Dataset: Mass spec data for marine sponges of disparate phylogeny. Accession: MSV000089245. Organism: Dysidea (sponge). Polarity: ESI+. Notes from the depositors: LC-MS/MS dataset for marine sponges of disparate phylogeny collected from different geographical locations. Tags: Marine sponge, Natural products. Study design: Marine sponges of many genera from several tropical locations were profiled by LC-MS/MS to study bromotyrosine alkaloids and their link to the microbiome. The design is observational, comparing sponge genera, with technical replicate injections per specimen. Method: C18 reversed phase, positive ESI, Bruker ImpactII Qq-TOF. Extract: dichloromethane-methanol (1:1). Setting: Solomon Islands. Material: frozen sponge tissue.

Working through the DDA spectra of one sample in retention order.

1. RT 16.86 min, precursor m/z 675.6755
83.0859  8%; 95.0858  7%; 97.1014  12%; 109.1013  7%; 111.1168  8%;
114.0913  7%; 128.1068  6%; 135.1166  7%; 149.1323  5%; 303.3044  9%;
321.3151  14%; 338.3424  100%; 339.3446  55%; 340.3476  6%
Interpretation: Ion formula C44H87N2O2+; adduct and structure open. Class: Fatty Acyls. (p = 0.99).
Peak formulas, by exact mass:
- m/z 83.0859 C6H11+
- m/z 95.0858 C7H11+
- m/z 97.1014 C7H13+
- m/z 109.1013 C8H13+
- m/z 111.1168 C8H15+
- m/z 114.0913 C6H12NO+
- m/z 128.1068 C7H14NO+
- m/z 149.1323 C11H17+
- m/z 303.3044 C22H39+
- m/z 321.3151 C22H41O+
- m/z 338.3424 C22H44NO+

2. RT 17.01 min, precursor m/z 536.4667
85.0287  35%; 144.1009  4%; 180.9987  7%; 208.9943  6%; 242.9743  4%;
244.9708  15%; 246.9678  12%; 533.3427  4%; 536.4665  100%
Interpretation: No annotation.

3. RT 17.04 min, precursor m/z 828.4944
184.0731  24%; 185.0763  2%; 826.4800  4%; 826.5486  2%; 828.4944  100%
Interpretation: Unknown.

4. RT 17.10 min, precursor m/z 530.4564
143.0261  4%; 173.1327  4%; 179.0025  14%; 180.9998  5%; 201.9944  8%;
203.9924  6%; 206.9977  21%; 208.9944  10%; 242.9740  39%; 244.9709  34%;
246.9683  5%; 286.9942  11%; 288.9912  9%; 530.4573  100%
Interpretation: Not annotated.

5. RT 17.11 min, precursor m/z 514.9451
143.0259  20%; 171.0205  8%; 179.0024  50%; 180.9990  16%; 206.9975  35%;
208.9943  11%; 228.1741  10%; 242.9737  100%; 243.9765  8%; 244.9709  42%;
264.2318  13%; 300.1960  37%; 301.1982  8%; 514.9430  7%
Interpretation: Unknown.

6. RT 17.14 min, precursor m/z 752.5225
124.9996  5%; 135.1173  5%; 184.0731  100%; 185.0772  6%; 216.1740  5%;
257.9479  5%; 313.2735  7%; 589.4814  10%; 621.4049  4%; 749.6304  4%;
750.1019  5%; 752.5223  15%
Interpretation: Lipid: PC 34:5 (C42H74NO8P, [M+H]+).
Peak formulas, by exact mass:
- m/z 124.9996 C2H6O4P+
- m/z 184.0731 C5H15NO4P+
- m/z 216.1740 C15H22N+
- m/z 313.2735 C19H37O3+
- m/z 589.4814 C37H65O5+ loss of C5H10NO3P
- m/z 621.4049 C39H58O4P+ loss of C3H17NO4
- m/z 752.5223 C42H75NO8P+ precursor

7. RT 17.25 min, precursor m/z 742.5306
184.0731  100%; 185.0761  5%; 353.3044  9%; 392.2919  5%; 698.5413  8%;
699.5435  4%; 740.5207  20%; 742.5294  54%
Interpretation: No annotation.

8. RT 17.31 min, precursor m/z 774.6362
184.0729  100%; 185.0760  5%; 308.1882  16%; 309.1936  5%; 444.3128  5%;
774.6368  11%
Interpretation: Level 3: PC O-36:1 | C44H88NO7P | [M+H]+.
Peak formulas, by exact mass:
- m/z 184.0729 C5H15NO4P+
- m/z 774.6368 C44H89NO7P+ precursor

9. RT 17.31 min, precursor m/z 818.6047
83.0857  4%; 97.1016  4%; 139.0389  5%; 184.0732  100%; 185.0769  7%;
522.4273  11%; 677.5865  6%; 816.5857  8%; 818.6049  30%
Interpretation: Ion formula C48H85NO7P+; adduct and structure open. (p = 0.96).
Peak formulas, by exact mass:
- m/z 83.0857 C6H11+
- m/z 97.1016 C7H13+
- m/z 139.0389 C7H7O3+
- m/z 184.0732 C5H15NO4P+
- m/z 677.5865 C46H77O3+ loss of C2H8NO4P
- m/z 818.6049 C48H85NO7P+ precursor

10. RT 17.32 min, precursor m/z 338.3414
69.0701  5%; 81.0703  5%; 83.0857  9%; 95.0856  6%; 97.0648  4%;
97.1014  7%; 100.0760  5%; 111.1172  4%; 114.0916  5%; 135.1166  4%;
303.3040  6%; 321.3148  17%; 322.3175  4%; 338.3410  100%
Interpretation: Likely formula C22H43NO ([M+H]+, ion C22H44NO+). (p = 0.98).
Peak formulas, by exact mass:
- m/z 69.0701 C5H9+
- m/z 81.0703 C6H9+
- m/z 83.0857 C6H11+
- m/z 95.0856 C7H11+
- m/z 97.0648 C6H9O+
- m/z 97.1014 C7H13+
- m/z 100.0760 C5H10NO+
- m/z 111.1172 C8H15+
- m/z 114.0916 C6H12NO+
- m/z 303.3040 C22H39+ loss of H2O + NH3
- m/z 321.3148 C22H41O+ loss of NH3
- m/z 338.3410 C22H44NO+ precursor

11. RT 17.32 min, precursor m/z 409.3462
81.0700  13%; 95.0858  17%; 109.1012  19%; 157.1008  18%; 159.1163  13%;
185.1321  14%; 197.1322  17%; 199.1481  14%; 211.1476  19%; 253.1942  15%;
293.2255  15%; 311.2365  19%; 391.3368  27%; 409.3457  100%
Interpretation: Best ion formula, uncertain: C29H45O+. (p = 0.81).
Peak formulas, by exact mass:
- m/z 81.0700 C6H9+
- m/z 95.0858 C7H11+
- m/z 109.1012 C8H13+
- m/z 157.1008 C12H13+
- m/z 159.1163 C12H15+
- m/z 185.1321 C14H17+
- m/z 197.1322 C15H17+
- m/z 199.1481 C15H19+
- m/z 211.1476 C16H19+ loss of C13H26O
- m/z 253.1942 C19H25+ loss of C10H20O
- m/z 293.2255 C22H29+ loss of C7H16O
- m/z 311.2365 C22H31O+ loss of C7H14
- m/z 391.3368 C29H43+ loss of H2O
- m/z 409.3457 C29H45O+ precursor

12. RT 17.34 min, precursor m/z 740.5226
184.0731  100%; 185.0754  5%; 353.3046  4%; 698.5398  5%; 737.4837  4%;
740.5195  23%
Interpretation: Ion formula C41H75NO8P+; adduct and structure open. (p = 0.99).
Peak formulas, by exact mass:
- m/z 184.0731 C5H15NO4P+
- m/z 353.3046 C22H41O3+
- m/z 740.5195 C41H75NO8P+ precursor

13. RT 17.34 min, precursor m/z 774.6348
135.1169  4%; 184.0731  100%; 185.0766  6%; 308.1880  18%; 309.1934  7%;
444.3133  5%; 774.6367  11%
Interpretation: Level 3: PC O-36:1 | C44H88NO7P | [M+H]+.
Peak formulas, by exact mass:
- m/z 184.0731 C5H15NO4P+
- m/z 774.6367 C44H89NO7P+ precursor

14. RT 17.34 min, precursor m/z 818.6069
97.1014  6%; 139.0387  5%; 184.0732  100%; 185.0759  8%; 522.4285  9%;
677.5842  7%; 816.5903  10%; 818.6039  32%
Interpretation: Ion formula C48H85NO7P+; adduct and structure open. (p = 0.96).
Peak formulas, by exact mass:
- m/z 97.1014 C7H13+
- m/z 139.0387 C7H7O3+
- m/z 184.0732 C5H15NO4P+
- m/z 818.6039 C48H85NO7P+ precursor

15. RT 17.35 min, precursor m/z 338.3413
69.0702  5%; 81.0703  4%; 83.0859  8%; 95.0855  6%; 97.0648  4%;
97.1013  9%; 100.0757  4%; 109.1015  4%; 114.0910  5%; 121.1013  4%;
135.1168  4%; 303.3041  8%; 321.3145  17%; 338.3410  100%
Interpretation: Likely formula C22H43NO ([M+H]+, ion C22H44NO+). (p = 0.98).
Peak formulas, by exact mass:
- m/z 69.0702 C5H9+
- m/z 81.0703 C6H9+
- m/z 83.0859 C6H11+
- m/z 95.0855 C7H11+
- m/z 97.0648 C6H9O+
- m/z 97.1013 C7H13+
- m/z 100.0757 C5H10NO+
- m/z 109.1015 C8H13+
- m/z 114.0910 C6H12NO+
- m/z 303.3041 C22H39+ loss of H2O + NH3
- m/z 321.3145 C22H41O+ loss of NH3
- m/z 338.3410 C22H44NO+ precursor

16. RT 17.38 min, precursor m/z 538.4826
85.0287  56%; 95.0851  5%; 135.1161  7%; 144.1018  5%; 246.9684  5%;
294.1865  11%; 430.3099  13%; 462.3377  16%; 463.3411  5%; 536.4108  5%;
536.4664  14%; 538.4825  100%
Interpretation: Ion formula C33H64NO4+; adduct and structure open. (p = 0.92).
Peak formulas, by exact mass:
- m/z 85.0287 C4H5O2+
- m/z 95.0851 C7H11+
- m/z 144.1018 C7H14NO2+
- m/z 538.4825 C33H64NO4+ precursor

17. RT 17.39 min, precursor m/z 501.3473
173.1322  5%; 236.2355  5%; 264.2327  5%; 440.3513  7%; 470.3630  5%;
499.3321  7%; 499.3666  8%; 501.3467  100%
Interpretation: Unassigned.

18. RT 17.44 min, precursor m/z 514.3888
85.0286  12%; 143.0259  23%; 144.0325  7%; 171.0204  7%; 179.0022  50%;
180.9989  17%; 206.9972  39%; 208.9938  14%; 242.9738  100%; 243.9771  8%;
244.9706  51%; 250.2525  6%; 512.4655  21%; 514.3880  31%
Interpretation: No annotation.

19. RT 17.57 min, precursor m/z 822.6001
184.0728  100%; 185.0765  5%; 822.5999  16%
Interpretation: Ion formula C47H85NO8P+; adduct and structure open. (p = 0.99).
Peak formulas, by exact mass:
- m/z 184.0728 C5H15NO4P+
- m/z 822.5999 C47H85NO8P+ precursor

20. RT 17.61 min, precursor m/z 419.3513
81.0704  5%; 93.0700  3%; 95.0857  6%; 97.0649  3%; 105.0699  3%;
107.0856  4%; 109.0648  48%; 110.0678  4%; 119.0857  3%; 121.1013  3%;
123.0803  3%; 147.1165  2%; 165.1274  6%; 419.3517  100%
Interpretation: Ion formula C27H47O3+; adduct and structure open. (p = 0.99).
Peak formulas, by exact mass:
- m/z 81.0704 C6H9+
- m/z 93.0700 C7H9+
- m/z 95.0857 C7H11+
- m/z 97.0649 C6H9O+
- m/z 105.0699 C8H9+
- m/z 107.0856 C8H11+
- m/z 109.0648 C7H9O+
- m/z 119.0857 C9H11+
- m/z 123.0803 C8H11O+
- m/z 147.1165 C11H15+
- m/z 165.1274 C11H17O+
- m/z 419.3517 C27H47O3+ precursor

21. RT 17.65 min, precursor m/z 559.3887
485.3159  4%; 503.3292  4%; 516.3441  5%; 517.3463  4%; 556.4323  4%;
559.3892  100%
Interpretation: Not annotated.

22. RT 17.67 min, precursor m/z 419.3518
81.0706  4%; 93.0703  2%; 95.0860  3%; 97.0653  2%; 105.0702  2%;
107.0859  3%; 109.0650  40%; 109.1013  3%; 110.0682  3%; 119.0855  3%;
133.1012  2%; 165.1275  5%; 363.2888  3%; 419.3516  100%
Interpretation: Ion formula C27H47O3+; adduct and structure open. (p = 0.99).
Peak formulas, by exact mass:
- m/z 81.0706 C6H9+
- m/z 93.0703 C7H9+
- m/z 95.0860 C7H11+
- m/z 97.0653 C6H9O+
- m/z 105.0702 C8H9+
- m/z 107.0859 C8H11+
- m/z 109.0650 C7H9O+
- m/z 109.1013 C8H13+
- m/z 119.0855 C9H11+
- m/z 133.1012 C10H13+
- m/z 165.1275 C11H17O+
- m/z 363.2888 C23H39O3+ loss of C4H8
- m/z 419.3516 C27H47O3+ precursor

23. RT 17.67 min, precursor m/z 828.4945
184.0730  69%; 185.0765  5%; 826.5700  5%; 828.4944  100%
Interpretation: Not annotated.

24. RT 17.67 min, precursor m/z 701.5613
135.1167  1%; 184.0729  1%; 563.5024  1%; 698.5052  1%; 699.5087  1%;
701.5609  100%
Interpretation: SM 34:2;O2, C39H77N2O6P, [M+H]+; sphingomyelin by its class-specific fragments.
Peak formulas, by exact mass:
- m/z 184.0729 C5H15NO4P+
- m/z 701.5609 C39H78N2O6P+ precursor

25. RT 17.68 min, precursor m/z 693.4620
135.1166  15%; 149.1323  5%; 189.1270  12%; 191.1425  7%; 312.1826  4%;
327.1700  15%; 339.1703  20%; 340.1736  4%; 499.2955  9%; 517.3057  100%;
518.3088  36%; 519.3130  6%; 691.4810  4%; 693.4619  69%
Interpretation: Unassigned.

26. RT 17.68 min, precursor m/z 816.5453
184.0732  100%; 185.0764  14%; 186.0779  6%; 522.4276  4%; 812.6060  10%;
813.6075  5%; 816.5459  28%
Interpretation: Unassigned.

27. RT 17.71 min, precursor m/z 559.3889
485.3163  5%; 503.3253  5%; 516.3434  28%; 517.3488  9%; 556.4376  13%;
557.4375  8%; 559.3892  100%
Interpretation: Unknown.

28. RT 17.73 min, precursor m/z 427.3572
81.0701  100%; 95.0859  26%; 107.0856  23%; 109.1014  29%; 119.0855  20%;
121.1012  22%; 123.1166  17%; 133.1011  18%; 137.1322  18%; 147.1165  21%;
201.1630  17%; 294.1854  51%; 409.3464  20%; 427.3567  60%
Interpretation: Ion formula C29H47O2+; adduct and structure open. (p = 0.97).
Peak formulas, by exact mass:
- m/z 81.0701 C6H9+
- m/z 95.0859 C7H11+
- m/z 107.0856 C8H11+
- m/z 109.1014 C8H13+
- m/z 119.0855 C9H11+
- m/z 123.1166 C9H15+
- m/z 133.1011 C10H13+
- m/z 137.1322 C10H17+
- m/z 147.1165 C11H15+
- m/z 201.1630 C15H21+
- m/z 409.3464 C29H45O+ loss of H2O
- m/z 427.3567 C29H47O2+ precursor

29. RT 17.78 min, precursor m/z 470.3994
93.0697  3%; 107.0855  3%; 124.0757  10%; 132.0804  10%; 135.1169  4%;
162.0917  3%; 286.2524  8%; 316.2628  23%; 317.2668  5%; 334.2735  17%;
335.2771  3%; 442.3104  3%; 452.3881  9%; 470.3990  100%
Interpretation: Formula only (level 4): ion C31H52NO2+; adduct uncertain.
Peak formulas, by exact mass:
- m/z 93.0697 C7H9+
- m/z 107.0855 C8H11+
- m/z 124.0757 C7H10NO+
- m/z 132.0804 C9H10N+
- m/z 162.0917 C10H12NO+
- m/z 286.2524 C20H32N+ loss of C11H20O2
- m/z 316.2628 C21H34NO+ loss of C10H18O
- m/z 334.2735 C21H36NO2+ loss of C10H16
- m/z 452.3881 C31H50NO+ loss of H2O
- m/z 470.3990 C31H52NO2+ precursor

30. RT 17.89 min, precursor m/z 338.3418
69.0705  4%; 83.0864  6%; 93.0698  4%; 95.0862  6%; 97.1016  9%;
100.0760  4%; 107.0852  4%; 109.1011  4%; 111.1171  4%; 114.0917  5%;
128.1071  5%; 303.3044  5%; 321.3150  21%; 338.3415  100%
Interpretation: [M+H]+ of FA 22:1 amide, C22H43NO. (p = 0.94).
Peak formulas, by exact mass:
- m/z 69.0705 C5H9+
- m/z 93.0698 C7H9+
- m/z 95.0862 C7H11+
- m/z 97.1016 C7H13+
- m/z 100.0760 C5H10NO+
- m/z 107.0852 C8H11+
- m/z 109.1011 C8H13+
- m/z 111.1171 C8H15+
- m/z 114.0917 C6H12NO+
- m/z 128.1071 C7H14NO+
- m/z 303.3044 C22H39+ loss of H2O + NH3
- m/z 321.3150 C22H41O+ loss of NH3
- m/z 338.3415 C22H44NO+ precursor
